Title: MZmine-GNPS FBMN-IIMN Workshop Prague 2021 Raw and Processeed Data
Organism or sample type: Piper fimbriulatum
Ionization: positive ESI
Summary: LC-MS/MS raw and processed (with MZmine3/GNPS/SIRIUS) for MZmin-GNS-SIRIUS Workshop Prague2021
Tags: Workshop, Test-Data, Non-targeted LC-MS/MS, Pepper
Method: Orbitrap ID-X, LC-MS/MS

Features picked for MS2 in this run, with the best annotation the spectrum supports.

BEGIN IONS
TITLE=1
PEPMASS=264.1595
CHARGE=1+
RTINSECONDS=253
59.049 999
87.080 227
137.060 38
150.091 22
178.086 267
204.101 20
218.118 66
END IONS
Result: The ion is C15H22NO3+.
Peak assignments: 59.049: C3H7O+ | 87.080: C5H11O+ | 178.086: C10H12NO2+ loss of C5H10O | 218.118: C13H16NO2+ loss of C2H6O

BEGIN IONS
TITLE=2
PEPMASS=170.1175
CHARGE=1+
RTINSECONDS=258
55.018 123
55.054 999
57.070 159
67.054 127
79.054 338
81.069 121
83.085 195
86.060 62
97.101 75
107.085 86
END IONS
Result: The ion is C9H16NO2+.
Peak assignments: 55.018: C3H3O+ | 55.054: C4H7+ | 57.070: C4H9+ | 67.054: C5H7+ | 79.054: C6H7+ loss of C3H9NO2 | 81.069: C6H9+ loss of C3H7NO2 | 83.085: C6H11+ loss of C3H5NO2 | 86.060: C4H8NO+ loss of C5H8O | 97.101: C7H13+ loss of C2H3NO2 | 107.085: C8H11+ loss of CH5NO2

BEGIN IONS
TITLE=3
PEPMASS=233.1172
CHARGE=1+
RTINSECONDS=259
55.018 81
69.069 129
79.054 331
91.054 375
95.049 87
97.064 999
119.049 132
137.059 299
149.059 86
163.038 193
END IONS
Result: The ion is C14H17O3+.
Peak assignments: 55.018: C3H3O+ | 69.069: C5H9+ | 79.054: C6H7+ | 91.054: C7H7+ | 95.049: C6H7O+ | 97.064: C6H9O+ | 119.049: C8H7O+ | 137.059: C8H9O2+ loss of C6H8O | 149.059: C9H9O2+ loss of C5H8O | 163.038: C9H7O3+ loss of C5H10

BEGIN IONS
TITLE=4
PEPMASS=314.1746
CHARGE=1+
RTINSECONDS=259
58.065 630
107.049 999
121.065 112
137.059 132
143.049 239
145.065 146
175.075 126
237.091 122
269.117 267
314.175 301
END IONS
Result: [M]+, C19H24NO3, COc1cc2c(cc1O)CC[N+](C)(C)C2Cc1ccc(O)cc1, Lotusine [level 2] Alternative with the same formula: Magnocurarine (COc1cc2c(cc1O)C(Cc1ccc(O)cc1)[N+](C)(C)CC2). Belongs to Isoquinolines and derivatives.
Peak assignments: 58.065: C3H8N+ | 107.049: C7H7O+ | 121.065: C8H9O+ | 137.059: C8H9O2+ | 143.049: C10H7O+ | 145.065: C10H9O+ | 175.075: C11H11O2+ | 237.091: C16H13O2+ loss of C3H11NO | 269.117: C17H17O3+ loss of C2H7N | 314.175: precursor

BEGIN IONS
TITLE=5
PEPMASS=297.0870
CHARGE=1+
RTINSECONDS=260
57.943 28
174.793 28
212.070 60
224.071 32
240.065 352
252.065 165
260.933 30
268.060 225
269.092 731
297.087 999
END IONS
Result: Ion C16H13N2O4+, likely [M+H]+ of C16H12N2O4; structure open.
Peak assignments: 212.070: C13H10NO2+ loss of C3H3NO2 | 240.065: C14H10NO3+ loss of C2H3NO | 252.065: C15H10NO3+ loss of CH3NO | 268.060: C15H10NO4+ loss of CH3N | 269.092: C15H13N2O3+ loss of CO | 297.087: precursor

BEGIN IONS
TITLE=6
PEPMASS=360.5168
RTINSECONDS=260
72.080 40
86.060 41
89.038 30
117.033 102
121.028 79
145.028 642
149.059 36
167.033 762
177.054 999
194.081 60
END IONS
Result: No annotation.

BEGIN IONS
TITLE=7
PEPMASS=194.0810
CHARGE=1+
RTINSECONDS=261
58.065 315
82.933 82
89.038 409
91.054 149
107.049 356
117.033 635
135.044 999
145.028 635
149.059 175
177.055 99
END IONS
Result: The ion is C10H12NO3+.
Candidates for C10H11NO3 [M+H]+, with the chance of each: 3-(3,4-dihydroxyphenyl)-N-methylprop-2-enamide, CNC(=O)C=Cc1ccc(O)c(O)c1 (0.12) | none of these (0.88)
Peak assignments: 58.065: C3H8N+ | 89.038: C7H5+ | 91.054: C7H7+ | 107.049: C7H7O+ loss of C3H5NO2 | 117.033: C8H5O+ loss of C2H7NO2 | 135.044: C8H7O2+ loss of C2H5NO | 145.028: C9H5O2+ loss of CH7NO | 149.059: C9H9O2+ loss of CH3NO | 177.055: C10H9O3+ loss of NH3

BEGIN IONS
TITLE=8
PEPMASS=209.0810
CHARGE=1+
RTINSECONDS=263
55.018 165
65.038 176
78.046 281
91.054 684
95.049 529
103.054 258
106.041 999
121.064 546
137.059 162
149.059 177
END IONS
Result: The ion is C11H13O4+.
Peak assignments: 55.018: C3H3O+ | 65.038: C5H5+ | 78.046: C6H6+• | 91.054: C7H7+ | 95.049: C6H7O+ | 103.054: C8H7+ | 106.041: C7H6O+• | 121.064: C8H9O+ loss of C3H4O3 | 137.059: C8H9O2+ loss of C3H4O2 | 149.059: C9H9O2+ loss of C2H4O2

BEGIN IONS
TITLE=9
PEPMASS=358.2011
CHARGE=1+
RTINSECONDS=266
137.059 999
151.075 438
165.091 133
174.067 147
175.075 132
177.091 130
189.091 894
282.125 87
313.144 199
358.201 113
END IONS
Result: Ion C21H28NO4+, likely [M]+ of C21H28NO4; structure open. Class: Isoquinolines and derivatives.
Candidates for C21H28NO4 [M]+, with the chance of each: COc1ccc(CC2c3cc(OC)c(OC)cc3CC[N+]2(C)C)cc1O (0.28) | COc1cc(CC2c3cc(OC)c(OC)cc3CC[N+]2(C)C)ccc1O (in silico) (0.06) | none of these (0.66)
Peak assignments: 137.059: C8H9O2+ | 151.075: C9H11O2+ | 165.091: C10H13O2+ | 174.067: C11H10O2+• | 175.075: C11H11O2+ | 177.091: C11H13O2+ | 189.091: C12H13O2+ | 313.144: C19H21O4+ loss of C2H7N | 358.201: precursor

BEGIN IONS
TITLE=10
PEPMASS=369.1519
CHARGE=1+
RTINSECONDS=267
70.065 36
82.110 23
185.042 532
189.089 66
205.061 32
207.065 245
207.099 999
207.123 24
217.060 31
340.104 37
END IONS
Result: Ion C16H26NaO8+, likely [M+Na]+ of C16H26O8; structure open.
Peak assignments: 185.042: C6H10NaO5+ | 189.089: C10H14NaO2+ | 207.099: C10H16NaO3+

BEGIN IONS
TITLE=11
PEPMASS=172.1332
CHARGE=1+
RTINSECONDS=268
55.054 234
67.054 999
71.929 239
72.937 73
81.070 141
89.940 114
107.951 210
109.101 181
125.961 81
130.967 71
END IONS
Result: The ion is C9H18NO2+.
Peak assignments: 55.054: C4H7+ | 67.054: C5H7+ | 81.070: C6H9+ loss of C3H9NO2 | 109.101: C8H13+ loss of CH5NO2

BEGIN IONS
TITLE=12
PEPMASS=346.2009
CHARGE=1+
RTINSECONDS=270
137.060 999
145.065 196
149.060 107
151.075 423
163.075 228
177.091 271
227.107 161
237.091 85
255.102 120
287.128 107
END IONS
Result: The ion is C20H28NO4+.
Peak assignments: 137.060: C8H9O2+ | 145.065: C10H9O+ | 149.060: C9H9O2+ | 151.075: C9H11O2+ | 163.075: C10H11O2+ | 177.091: C11H13O2+ | 227.107: C15H15O2+

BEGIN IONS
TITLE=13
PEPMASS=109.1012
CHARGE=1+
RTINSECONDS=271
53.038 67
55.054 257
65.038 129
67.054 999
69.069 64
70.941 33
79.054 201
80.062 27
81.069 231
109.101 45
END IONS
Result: The ion is C8H13+.
Peak assignments: 53.038: C4H5+ loss of C4H8 | 55.054: C4H7+ loss of C4H6 | 65.038: C5H5+ loss of C3H8 | 67.054: C5H7+ loss of C3H6 | 69.069: C5H9+ loss of C3H4 | 79.054: C6H7+ loss of C2H6 | 81.069: C6H9+ loss of C2H4 | 109.101: precursor

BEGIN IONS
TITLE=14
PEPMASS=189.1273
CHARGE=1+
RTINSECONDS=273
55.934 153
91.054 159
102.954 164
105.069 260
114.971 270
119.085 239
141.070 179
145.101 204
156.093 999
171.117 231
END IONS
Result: The ion is C13H17O+.
Peak assignments: 91.054: C7H7+ loss of C6H10O | 105.069: C8H9+ loss of C5H8O | 119.085: C9H11+ loss of C4H6O | 141.070: C11H9+ loss of C2H8O | 145.101: C11H13+ loss of C2H4O | 156.093: C12H12+• | 171.117: C13H15+ loss of H2O

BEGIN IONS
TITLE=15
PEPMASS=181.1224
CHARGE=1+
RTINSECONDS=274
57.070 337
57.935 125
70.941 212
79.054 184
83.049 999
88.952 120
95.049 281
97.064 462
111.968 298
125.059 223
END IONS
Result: Ion C11H17O2+, likely [M+H]+ of C11H16O2; structure open.
Peak assignments: 57.070: C4H9+ | 79.054: C6H7+ | 83.049: C5H7O+ loss of C6H10O | 95.049: C6H7O+ loss of C5H10O | 97.064: C6H9O+ loss of C5H8O | 125.059: C7H9O2+ loss of C4H8

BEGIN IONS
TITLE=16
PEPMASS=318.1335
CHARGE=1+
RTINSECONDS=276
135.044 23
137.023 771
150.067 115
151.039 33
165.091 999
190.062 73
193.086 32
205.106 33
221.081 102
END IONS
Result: The ion is C17H20NO5+.
Peak assignments: 137.023: C7H5O3+ | 150.067: C9H10O2+• | 165.091: C10H13O2+ | 221.081: C12H13O4+ loss of C5H7NO

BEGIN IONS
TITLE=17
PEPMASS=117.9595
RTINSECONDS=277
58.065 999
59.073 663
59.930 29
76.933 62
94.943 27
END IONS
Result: Unknown.

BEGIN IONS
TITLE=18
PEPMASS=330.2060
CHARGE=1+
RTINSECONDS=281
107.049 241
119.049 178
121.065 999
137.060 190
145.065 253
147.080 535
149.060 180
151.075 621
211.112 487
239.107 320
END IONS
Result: The ion is C20H28NO3+.
Peak assignments: 107.049: C7H7O+ | 119.049: C8H7O+ | 121.065: C8H9O+ | 137.060: C8H9O2+ | 145.065: C10H9O+ | 147.080: C10H11O+ | 149.060: C9H9O2+ | 151.075: C9H11O2+ | 211.112: C15H15O+

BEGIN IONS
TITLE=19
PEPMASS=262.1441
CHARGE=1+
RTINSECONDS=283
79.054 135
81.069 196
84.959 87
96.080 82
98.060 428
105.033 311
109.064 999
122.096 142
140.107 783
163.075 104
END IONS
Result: The ion is C15H20NO3+. Class: Benzene and substituted derivatives.
Peak assignments: 79.054: C6H7+ | 81.069: C6H9+ | 96.080: C6H10N+ | 98.060: C5H8NO+ | 105.033: C7H5O+ | 109.064: C7H9O+ | 122.096: C8H12N+ | 140.107: C8H14NO+ | 163.075: C10H11O2+ loss of C5H9NO

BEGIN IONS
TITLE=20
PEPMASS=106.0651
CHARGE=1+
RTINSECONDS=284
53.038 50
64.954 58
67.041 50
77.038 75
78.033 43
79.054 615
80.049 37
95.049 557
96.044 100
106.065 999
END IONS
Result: The ion is C7H8N+.
Peak assignments: 53.038: C4H5+ loss of C3H3N | 77.038: C6H5+ loss of CH3N | 78.033: C5H4N+ loss of C2H4 | 79.054: C6H7+ loss of HCN | 80.049: C5H6N+ loss of C2H2 | 106.065: precursor
